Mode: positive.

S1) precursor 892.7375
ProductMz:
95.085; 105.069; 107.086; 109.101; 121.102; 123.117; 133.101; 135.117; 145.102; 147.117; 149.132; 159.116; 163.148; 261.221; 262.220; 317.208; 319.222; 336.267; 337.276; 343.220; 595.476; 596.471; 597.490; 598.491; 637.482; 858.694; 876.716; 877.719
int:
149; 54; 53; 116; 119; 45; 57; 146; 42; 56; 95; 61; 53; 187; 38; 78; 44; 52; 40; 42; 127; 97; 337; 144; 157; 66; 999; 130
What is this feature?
Level 3: TG 54:8 | C57H94O6 | [M+NH4]+. Eluted at 1542 s.
Peak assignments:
95.085: C7H11+
105.069: C8H9+
107.086: C8H11+
109.101: C8H13+
121.102: C9H13+
123.117: C9H15+
133.101: C10H13+
135.117: C10H15+
147.117: C11H15+
149.132: C11H17+
159.116: C12H15+
163.148: C12H19+
261.221: C18H29O+
597.490: C39H65O4+
637.482: C41H65O5+

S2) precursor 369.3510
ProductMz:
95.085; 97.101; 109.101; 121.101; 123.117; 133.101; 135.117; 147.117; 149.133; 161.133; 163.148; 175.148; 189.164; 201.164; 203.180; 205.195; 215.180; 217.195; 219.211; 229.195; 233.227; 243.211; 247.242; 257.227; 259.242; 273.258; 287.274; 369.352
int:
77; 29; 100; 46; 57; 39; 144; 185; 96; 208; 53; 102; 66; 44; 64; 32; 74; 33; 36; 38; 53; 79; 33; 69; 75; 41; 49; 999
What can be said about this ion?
The ion is C27H45+. Estimated probability 1.00. Eluted at 1522 s.
Peak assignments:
95.085: C7H11+
97.101: C7H13+
109.101: C8H13+
121.101: C9H13+
123.117: C9H15+
133.101: C10H13+
135.117: C10H15+
147.117: C11H15+
149.133: C11H17+
161.133: C12H17+
163.148: C12H19+
175.148: C13H19+
189.164: C14H21+
201.164: C15H21+
203.180: C15H23+
205.195: C15H25+
215.180: C16H23+
217.195: C16H25+
219.211: C16H27+
229.195: C17H25+
233.227: C17H29+
243.211: C18H27+
247.242: C18H31+
257.227: C19H29+
259.242: C19H31+
273.258: C20H33+ (C7H12 lost)
287.274: C21H35+ (C6H10 lost)
369.352: C27H45+ (precursor)

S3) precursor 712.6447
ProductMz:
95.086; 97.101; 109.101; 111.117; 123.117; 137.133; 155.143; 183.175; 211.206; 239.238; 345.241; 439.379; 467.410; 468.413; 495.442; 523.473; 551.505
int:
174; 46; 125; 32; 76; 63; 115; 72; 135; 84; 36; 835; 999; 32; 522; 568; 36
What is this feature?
[M+NH4]+ of TG 40:0, C43H82O6 (rule-based lipid annotation). Sum composition; the individual chains are not resolved. Eluted at 1546 s.
Peak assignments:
95.086: C7H11+
97.101: C7H13+
109.101: C8H13+
123.117: C9H15+
137.133: C10H17+
155.143: C10H19O+
183.175: C12H23O+
211.206: C14H27O+
239.238: C16H31O+
439.379: C27H51O4+
467.410: C29H55O4+
495.442: C31H59O4+
523.473: C33H63O4+

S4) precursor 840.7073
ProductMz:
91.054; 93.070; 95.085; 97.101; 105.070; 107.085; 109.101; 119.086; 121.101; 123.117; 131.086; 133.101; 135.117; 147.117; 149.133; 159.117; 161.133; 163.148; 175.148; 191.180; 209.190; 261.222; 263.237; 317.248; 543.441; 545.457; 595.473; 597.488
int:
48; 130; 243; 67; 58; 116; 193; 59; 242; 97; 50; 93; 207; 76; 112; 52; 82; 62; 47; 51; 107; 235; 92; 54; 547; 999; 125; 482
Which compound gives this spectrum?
Lipid: TG 50:6 (C53H90O6, [M+NH4]+). Eluted at 1533 s.
Peak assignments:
91.054: C7H7+
93.070: C7H9+
95.085: C7H11+
97.101: C7H13+
105.070: C8H9+
107.085: C8H11+
109.101: C8H13+
119.086: C9H11+
121.101: C9H13+
123.117: C9H15+
131.086: C10H11+
133.101: C10H13+
135.117: C10H15+
147.117: C11H15+
149.133: C11H17+
159.117: C12H15+
161.133: C12H17+
163.148: C12H19+
175.148: C13H19+
191.180: C14H23+
209.190: C14H25O+
261.222: C18H29O+
263.237: C18H31O+
317.248: C21H33O2+
543.441: C35H59O4+
545.457: C35H61O4+
595.473: C39H63O4+
597.488: C39H65O4+

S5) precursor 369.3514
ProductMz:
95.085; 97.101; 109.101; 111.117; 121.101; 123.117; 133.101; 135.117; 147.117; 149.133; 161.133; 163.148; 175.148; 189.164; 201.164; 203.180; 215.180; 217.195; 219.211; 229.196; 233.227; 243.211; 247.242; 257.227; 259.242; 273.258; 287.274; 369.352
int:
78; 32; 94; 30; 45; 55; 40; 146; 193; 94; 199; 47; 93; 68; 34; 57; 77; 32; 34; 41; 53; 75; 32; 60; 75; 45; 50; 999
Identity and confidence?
The ion is C27H45+. Estimated probability 1.00. Eluted at 1540 s.
Peak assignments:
95.085: C7H11+
97.101: C7H13+
109.101: C8H13+
111.117: C8H15+
121.101: C9H13+
123.117: C9H15+
133.101: C10H13+
135.117: C10H15+
147.117: C11H15+
149.133: C11H17+
161.133: C12H17+
163.148: C12H19+
175.148: C13H19+
189.164: C14H21+
201.164: C15H21+
203.180: C15H23+
215.180: C16H23+
217.195: C16H25+
219.211: C16H27+
229.196: C17H25+
233.227: C17H29+
243.211: C18H27+
247.242: C18H31+
257.227: C19H29+
259.242: C19H31+
273.258: C20H33+ (C7H12 lost)
287.274: C21H35+ (C6H10 lost)
369.352: C27H45+ (precursor)

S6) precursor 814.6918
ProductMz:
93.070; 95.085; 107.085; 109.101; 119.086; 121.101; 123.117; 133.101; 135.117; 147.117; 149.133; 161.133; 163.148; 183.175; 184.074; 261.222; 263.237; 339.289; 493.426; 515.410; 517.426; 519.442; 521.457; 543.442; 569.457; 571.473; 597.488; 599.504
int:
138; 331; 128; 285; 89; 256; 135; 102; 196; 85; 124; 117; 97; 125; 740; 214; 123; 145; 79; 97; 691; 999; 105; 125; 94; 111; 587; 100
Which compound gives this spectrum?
[M+NH4]+ of TG 48:5, C51H88O6 (rule-based lipid annotation). Eluted at 1536 s.
Peak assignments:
93.070: C7H9+
95.085: C7H11+
107.085: C8H11+
109.101: C8H13+
119.086: C9H11+
121.101: C9H13+
123.117: C9H15+
133.101: C10H13+
135.117: C10H15+
147.117: C11H15+
149.133: C11H17+
161.133: C12H17+
163.148: C12H19+
183.175: C12H23O+
261.222: C18H29O+
263.237: C18H31O+
339.289: C21H39O3+
493.426: C31H57O4+
515.410: C33H55O4+
517.426: C33H57O4+
519.442: C33H59O4+
521.457: C33H61O4+
543.442: C35H59O4+
569.457: C37H61O4+
571.473: C37H63O4+
597.488: C39H65O4+
599.504: C39H67O4+

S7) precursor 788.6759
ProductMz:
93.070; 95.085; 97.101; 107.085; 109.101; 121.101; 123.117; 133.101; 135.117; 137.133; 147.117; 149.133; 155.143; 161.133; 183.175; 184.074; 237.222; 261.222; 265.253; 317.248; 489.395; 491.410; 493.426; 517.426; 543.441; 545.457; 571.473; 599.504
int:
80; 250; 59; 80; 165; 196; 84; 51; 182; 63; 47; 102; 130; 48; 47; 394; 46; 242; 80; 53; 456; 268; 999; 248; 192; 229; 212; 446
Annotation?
Level 3: TG 46:4 | C49H86O6 | [M+NH4]+. Sum composition; the individual chains are not resolved. Eluted at 1524 s.
Peak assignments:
93.070: C7H9+
95.085: C7H11+
97.101: C7H13+
107.085: C8H11+
109.101: C8H13+
121.101: C9H13+
123.117: C9H15+
133.101: C10H13+
135.117: C10H15+
137.133: C10H17+
147.117: C11H15+
149.133: C11H17+
155.143: C10H19O+
161.133: C12H17+
183.175: C12H23O+
237.222: C16H29O+
261.222: C18H29O+
265.253: C18H33O+
317.248: C21H33O2+
489.395: C31H53O4+
491.410: C31H55O4+
493.426: C31H57O4+
517.426: C33H57O4+
543.441: C35H59O4+
545.457: C35H61O4+
571.473: C37H63O4+
599.504: C39H67O4+

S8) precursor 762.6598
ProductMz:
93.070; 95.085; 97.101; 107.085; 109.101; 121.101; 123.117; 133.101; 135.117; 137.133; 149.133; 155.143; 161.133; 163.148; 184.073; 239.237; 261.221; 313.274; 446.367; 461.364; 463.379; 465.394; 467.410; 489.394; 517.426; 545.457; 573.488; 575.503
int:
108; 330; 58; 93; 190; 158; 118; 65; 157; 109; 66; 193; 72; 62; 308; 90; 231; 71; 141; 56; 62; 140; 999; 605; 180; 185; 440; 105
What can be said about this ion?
Level 3: TG 44:3 | C47H84O6 | [M+NH4]+. Eluted at 1531 s.
Peak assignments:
93.070: C7H9+
95.085: C7H11+
97.101: C7H13+
107.085: C8H11+
109.101: C8H13+
121.101: C9H13+
123.117: C9H15+
133.101: C10H13+
135.117: C10H15+
137.133: C10H17+
149.133: C11H17+
155.143: C10H19O+
161.133: C12H17+
163.148: C12H19+
239.237: C16H31O+
261.221: C18H29O+
313.274: C19H37O3+
461.364: C29H49O4+
463.379: C29H51O4+
465.394: C29H53O4+
467.410: C29H55O4+
489.394: C31H53O4+
517.426: C33H57O4+
545.457: C35H61O4+
573.488: C37H65O4+
575.503: C37H67O4+

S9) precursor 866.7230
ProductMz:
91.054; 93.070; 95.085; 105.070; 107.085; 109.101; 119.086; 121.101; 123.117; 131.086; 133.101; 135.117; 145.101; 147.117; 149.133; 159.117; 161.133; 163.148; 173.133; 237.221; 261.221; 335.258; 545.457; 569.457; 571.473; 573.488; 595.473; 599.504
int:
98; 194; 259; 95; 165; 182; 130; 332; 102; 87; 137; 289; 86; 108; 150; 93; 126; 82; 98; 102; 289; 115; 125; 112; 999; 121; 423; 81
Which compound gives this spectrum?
Lipid: TG 52:7 (C55H92O6, [M+NH4]+). Eluted at 1551 s.
Peak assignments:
91.054: C7H7+
93.070: C7H9+
95.085: C7H11+
105.070: C8H9+
107.085: C8H11+
109.101: C8H13+
119.086: C9H11+
121.101: C9H13+
123.117: C9H15+
131.086: C10H11+
133.101: C10H13+
135.117: C10H15+
145.101: C11H13+
147.117: C11H15+
149.133: C11H17+
159.117: C12H15+
161.133: C12H17+
163.148: C12H19+
173.133: C13H17+
237.221: C16H29O+
261.221: C18H29O+
335.258: C21H35O3+
545.457: C35H61O4+
569.457: C37H61O4+
571.473: C37H63O4+
573.488: C37H65O4+
595.473: C39H63O4+
599.504: C39H67O4+

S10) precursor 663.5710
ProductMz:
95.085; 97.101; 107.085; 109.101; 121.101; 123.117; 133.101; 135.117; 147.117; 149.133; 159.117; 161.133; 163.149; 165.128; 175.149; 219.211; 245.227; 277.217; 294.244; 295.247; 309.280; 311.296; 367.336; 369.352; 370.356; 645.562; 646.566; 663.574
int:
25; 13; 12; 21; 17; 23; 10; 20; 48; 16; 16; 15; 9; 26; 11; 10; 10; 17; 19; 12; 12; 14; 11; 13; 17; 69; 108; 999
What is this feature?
Tentative composition C45H75O3+. Estimated probability 0.80. Eluted at 1505 s.
Peak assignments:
95.085: C7H11+
97.101: C7H13+
107.085: C8H11+
109.101: C8H13+
121.101: C9H13+
123.117: C9H15+
133.101: C10H13+
135.117: C10H15+
147.117: C11H15+
149.133: C11H17+
159.117: C12H15+
161.133: C12H17+
163.149: C12H19+
165.128: C11H17O+
175.149: C13H19+
219.211: C16H27+
245.227: C18H29+
277.217: C18H29O2+
311.296: C20H39O2+
367.336: C27H43+
369.352: C27H45+
645.562: C45H73O2+ (H2O lost)
646.566: C45H74O2+•
663.574: C45H75O3+ (precursor)

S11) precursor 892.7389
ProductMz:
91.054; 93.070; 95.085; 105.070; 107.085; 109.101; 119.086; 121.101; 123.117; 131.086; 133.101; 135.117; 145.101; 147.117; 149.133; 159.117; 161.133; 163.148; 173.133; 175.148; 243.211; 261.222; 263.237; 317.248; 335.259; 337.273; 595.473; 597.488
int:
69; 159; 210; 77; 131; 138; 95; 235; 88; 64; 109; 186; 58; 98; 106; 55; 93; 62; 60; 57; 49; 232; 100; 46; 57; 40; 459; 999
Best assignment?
Lipid: TG 54:8 (C57H94O6, [M+NH4]+). Eluted at 1550 s.
Peak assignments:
91.054: C7H7+
93.070: C7H9+
95.085: C7H11+
105.070: C8H9+
107.085: C8H11+
109.101: C8H13+
119.086: C9H11+
121.101: C9H13+
123.117: C9H15+
131.086: C10H11+
133.101: C10H13+
135.117: C10H15+
145.101: C11H13+
147.117: C11H15+
149.133: C11H17+
159.117: C12H15+
161.133: C12H17+
163.148: C12H19+
173.133: C13H17+
175.148: C13H19+
243.211: C18H27+
261.222: C18H29O+
263.237: C18H31O+
317.248: C21H33O2+
335.259: C21H35O3+
595.473: C39H63O4+
597.488: C39H65O4+

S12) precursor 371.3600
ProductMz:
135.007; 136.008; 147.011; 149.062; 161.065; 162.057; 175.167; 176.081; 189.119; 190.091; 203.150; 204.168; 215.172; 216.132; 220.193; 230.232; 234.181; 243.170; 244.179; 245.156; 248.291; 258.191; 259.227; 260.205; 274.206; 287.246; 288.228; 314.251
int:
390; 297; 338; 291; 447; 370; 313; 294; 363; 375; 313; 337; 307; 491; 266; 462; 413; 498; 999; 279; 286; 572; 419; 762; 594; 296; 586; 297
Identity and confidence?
No annotation. Eluted at 1515 s.

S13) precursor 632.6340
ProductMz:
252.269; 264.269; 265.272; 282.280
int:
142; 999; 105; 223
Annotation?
Fragments are those of a ceramide. Mass fits Cer 18:1;O2/24:0, C42H83NO3, as [M+H-H2O]+. Eluted at 1508 s.
Peak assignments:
252.269: C17H34N+
264.269: C18H34N+
282.280: C18H36NO+

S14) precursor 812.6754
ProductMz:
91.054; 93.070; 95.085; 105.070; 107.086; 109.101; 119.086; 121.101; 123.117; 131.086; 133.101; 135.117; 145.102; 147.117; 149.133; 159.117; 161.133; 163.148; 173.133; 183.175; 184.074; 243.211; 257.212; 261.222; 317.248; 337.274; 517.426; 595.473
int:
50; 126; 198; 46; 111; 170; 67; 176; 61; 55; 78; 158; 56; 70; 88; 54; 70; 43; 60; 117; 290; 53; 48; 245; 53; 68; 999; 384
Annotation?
triacylglycerol; TG 48:6; C51H86O6; [M+NH4]+. Only the total of carbons and double bonds is known. Eluted at 1501 s.
Peak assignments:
91.054: C7H7+
93.070: C7H9+
95.085: C7H11+
105.070: C8H9+
107.086: C8H11+
109.101: C8H13+
119.086: C9H11+
121.101: C9H13+
123.117: C9H15+
131.086: C10H11+
133.101: C10H13+
135.117: C10H15+
145.102: C11H13+
147.117: C11H15+
149.133: C11H17+
159.117: C12H15+
161.133: C12H17+
163.148: C12H19+
173.133: C13H17+
183.175: C12H23O+
243.211: C18H27+
257.212: C15H29O3+
261.222: C18H29O+
317.248: C21H33O2+
337.274: C21H37O3+
517.426: C33H57O4+
595.473: C39H63O4+

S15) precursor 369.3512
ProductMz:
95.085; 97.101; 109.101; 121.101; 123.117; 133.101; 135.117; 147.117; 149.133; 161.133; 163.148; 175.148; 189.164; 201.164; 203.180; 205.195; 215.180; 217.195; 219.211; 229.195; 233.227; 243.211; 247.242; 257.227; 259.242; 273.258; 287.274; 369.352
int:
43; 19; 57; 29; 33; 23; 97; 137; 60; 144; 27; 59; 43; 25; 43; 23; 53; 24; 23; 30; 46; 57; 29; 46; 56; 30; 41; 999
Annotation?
The ion is C27H45+. Estimated probability 1.00. Eluted at 1502 s.
Peak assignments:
95.085: C7H11+
97.101: C7H13+
109.101: C8H13+
121.101: C9H13+
123.117: C9H15+
133.101: C10H13+
135.117: C10H15+
147.117: C11H15+
149.133: C11H17+
161.133: C12H17+
163.148: C12H19+
175.148: C13H19+
189.164: C14H21+
201.164: C15H21+
203.180: C15H23+
205.195: C15H25+
215.180: C16H23+
217.195: C16H25+
219.211: C16H27+
229.195: C17H25+
233.227: C17H29+
243.211: C18H27+
247.242: C18H31+
257.227: C19H29+
259.242: C19H31+
273.258: C20H33+ (C7H12 lost)
287.274: C21H35+ (C6H10 lost)
369.352: C27H45+ (precursor)

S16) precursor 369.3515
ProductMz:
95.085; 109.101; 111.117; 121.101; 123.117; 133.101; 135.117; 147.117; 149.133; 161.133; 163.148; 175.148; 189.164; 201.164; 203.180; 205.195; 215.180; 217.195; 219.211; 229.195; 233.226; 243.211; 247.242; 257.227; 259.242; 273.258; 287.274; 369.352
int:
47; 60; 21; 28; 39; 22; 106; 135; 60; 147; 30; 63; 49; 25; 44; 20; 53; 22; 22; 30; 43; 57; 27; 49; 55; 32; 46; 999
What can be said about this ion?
The ion is C27H45+. Estimated probability 1.00. Eluted at 1492 s.
Peak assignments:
95.085: C7H11+
109.101: C8H13+
111.117: C8H15+
121.101: C9H13+
123.117: C9H15+
133.101: C10H13+
135.117: C10H15+
147.117: C11H15+
149.133: C11H17+
161.133: C12H17+
163.148: C12H19+
175.148: C13H19+
189.164: C14H21+
201.164: C15H21+
203.180: C15H23+
205.195: C15H25+
215.180: C16H23+
217.195: C16H25+
219.211: C16H27+
229.195: C17H25+
233.226: C17H29+
243.211: C18H27+
247.242: C18H31+
257.227: C19H29+
259.242: C19H31+
273.258: C20H33+ (C7H12 lost)
287.274: C21H35+ (C6H10 lost)
369.352: C27H45+ (precursor)

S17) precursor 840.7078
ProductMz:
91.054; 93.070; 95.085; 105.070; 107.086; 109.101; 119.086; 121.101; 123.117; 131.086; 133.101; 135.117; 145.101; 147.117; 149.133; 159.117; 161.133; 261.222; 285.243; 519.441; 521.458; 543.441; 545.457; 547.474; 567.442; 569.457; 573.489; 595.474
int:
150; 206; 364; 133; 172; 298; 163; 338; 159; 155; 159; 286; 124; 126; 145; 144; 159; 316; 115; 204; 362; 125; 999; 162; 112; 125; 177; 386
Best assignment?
Lipid: TG 50:6 (C53H90O6, [M+NH4]+). Eluted at 1551 s.
Peak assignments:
91.054: C7H7+
93.070: C7H9+
95.085: C7H11+
105.070: C8H9+
107.086: C8H11+
109.101: C8H13+
119.086: C9H11+
121.101: C9H13+
123.117: C9H15+
131.086: C10H11+
133.101: C10H13+
135.117: C10H15+
145.101: C11H13+
147.117: C11H15+
149.133: C11H17+
159.117: C12H15+
161.133: C12H17+
261.222: C18H29O+
285.243: C17H33O3+
519.441: C33H59O4+
521.458: C33H61O4+
543.441: C35H59O4+
545.457: C35H61O4+
547.474: C35H63O4+
567.442: C37H59O4+
569.457: C37H61O4+
573.489: C37H65O4+
595.474: C39H63O4+

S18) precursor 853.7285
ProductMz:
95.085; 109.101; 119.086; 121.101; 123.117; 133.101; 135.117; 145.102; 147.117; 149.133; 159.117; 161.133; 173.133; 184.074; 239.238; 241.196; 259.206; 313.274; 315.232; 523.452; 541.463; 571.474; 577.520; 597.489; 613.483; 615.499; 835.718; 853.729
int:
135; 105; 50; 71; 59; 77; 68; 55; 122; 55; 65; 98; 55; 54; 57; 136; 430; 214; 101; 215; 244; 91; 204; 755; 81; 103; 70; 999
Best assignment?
The ion is C55H97O6+. Class: Glycerolipids. Estimated probability 0.95. Eluted at 1494 s.
Peak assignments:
95.085: C7H11+
109.101: C8H13+
119.086: C9H11+
121.101: C9H13+
123.117: C9H15+
133.101: C10H13+
135.117: C10H15+
145.102: C11H13+
147.117: C11H15+
149.133: C11H17+
159.117: C12H15+
161.133: C12H17+
173.133: C13H17+
239.238: C16H31O+
241.196: C18H25+
259.206: C18H27O+
313.274: C19H37O3+
315.232: C21H31O2+
523.452: C36H59O2+
541.463: C36H61O3+
571.474: C37H63O4+
577.520: C37H69O4+
597.489: C39H65O4+
613.483: C39H65O5+
615.499: C39H67O5+
835.718: C55H95O5+ (H2O lost)
853.729: C55H97O6+ (precursor)

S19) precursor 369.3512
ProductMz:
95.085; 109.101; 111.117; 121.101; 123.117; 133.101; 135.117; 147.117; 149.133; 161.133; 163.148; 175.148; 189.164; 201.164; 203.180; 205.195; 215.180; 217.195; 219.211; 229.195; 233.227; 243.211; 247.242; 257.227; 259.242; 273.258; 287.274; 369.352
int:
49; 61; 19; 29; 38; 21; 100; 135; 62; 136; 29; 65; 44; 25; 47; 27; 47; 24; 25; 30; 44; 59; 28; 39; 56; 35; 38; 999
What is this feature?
The ion is C27H45+. Estimated probability 1.00. Eluted at 1530 s.
Peak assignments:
95.085: C7H11+
109.101: C8H13+
111.117: C8H15+
121.101: C9H13+
123.117: C9H15+
133.101: C10H13+
135.117: C10H15+
147.117: C11H15+
149.133: C11H17+
161.133: C12H17+
163.148: C12H19+
175.148: C13H19+
189.164: C14H21+
201.164: C15H21+
203.180: C15H23+
205.195: C15H25+
215.180: C16H23+
217.195: C16H25+
219.211: C16H27+
229.195: C17H25+
233.227: C17H29+
243.211: C18H27+
247.242: C18H31+
257.227: C19H29+
259.242: C19H31+
273.258: C20H33+ (C7H12 lost)
287.274: C21H35+ (C6H10 lost)
369.352: C27H45+ (precursor)

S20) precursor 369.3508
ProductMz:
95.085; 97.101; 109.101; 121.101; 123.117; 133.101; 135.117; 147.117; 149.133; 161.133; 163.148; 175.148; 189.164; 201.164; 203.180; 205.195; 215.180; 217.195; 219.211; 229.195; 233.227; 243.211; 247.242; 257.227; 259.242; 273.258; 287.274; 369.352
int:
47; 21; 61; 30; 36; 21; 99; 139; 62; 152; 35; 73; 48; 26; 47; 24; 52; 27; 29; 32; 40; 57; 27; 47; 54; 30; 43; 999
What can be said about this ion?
The ion is C27H45+. Estimated probability 1.00. Eluted at 1512 s.
Peak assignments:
95.085: C7H11+
97.101: C7H13+
109.101: C8H13+
121.101: C9H13+
123.117: C9H15+
133.101: C10H13+
135.117: C10H15+
147.117: C11H15+
149.133: C11H17+
161.133: C12H17+
163.148: C12H19+
175.148: C13H19+
189.164: C14H21+
201.164: C15H21+
203.180: C15H23+
205.195: C15H25+
215.180: C16H23+
217.195: C16H25+
219.211: C16H27+
229.195: C17H25+
233.227: C17H29+
243.211: C18H27+
247.242: C18H31+
257.227: C19H29+
259.242: C19H31+
273.258: C20H33+ (C7H12 lost)
287.274: C21H35+ (C6H10 lost)
369.352: C27H45+ (precursor)

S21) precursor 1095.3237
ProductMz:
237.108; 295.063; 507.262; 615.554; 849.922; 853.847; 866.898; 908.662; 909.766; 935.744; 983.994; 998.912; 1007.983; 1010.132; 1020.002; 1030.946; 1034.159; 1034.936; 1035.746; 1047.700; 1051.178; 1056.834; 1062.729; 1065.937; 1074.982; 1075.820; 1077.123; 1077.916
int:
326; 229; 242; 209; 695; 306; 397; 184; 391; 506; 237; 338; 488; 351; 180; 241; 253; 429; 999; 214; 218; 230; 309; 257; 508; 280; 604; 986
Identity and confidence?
No annotation. Eluted at 1495 s.

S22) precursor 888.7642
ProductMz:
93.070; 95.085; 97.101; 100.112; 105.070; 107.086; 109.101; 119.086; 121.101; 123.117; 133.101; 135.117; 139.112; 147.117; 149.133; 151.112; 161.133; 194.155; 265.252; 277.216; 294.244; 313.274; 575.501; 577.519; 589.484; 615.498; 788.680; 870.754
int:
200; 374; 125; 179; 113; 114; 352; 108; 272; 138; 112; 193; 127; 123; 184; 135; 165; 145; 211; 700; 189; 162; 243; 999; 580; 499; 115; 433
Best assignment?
The ion is C55H102NO7+. Estimated probability 1.00. Eluted at 1503 s.
Peak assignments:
93.070: C7H9+
95.085: C7H11+
97.101: C7H13+
105.070: C8H9+
107.086: C8H11+
109.101: C8H13+
119.086: C9H11+
121.101: C9H13+
123.117: C9H15+
133.101: C10H13+
135.117: C10H15+
139.112: C9H15O+
147.117: C11H15+
149.133: C11H17+
151.112: C10H15O+
161.133: C12H17+
194.155: C12H20NO+
265.252: C18H33O+
277.216: C18H29O2+
313.274: C19H37O3+
577.519: C37H69O4+
589.484: C37H65O5+
615.498: C39H67O5+
788.680: C49H90NO6+
870.754: C55H100NO6+ (H2O lost)

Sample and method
Source: Homo sapiens
Instrument: LTQ Velos ETD
This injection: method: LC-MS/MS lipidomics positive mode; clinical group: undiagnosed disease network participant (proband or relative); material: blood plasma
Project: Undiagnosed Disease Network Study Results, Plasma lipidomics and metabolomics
